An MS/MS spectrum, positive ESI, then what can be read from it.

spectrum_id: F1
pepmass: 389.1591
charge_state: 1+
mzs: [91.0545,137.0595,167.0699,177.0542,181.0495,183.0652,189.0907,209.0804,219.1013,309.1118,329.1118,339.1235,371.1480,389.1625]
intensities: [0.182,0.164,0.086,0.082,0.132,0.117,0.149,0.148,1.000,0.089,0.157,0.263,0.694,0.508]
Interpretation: Unknown. RT = 7.6 min

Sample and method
Organism or sample type: Solanum
Instrument: Q Exactive Plus
Preparation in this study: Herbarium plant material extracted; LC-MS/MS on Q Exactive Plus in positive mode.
Method: positive mode, Q Exactive Plus
Material: herbarium plant specimen
Title: RFA Herbarium Solanum samples 2018
MassIVE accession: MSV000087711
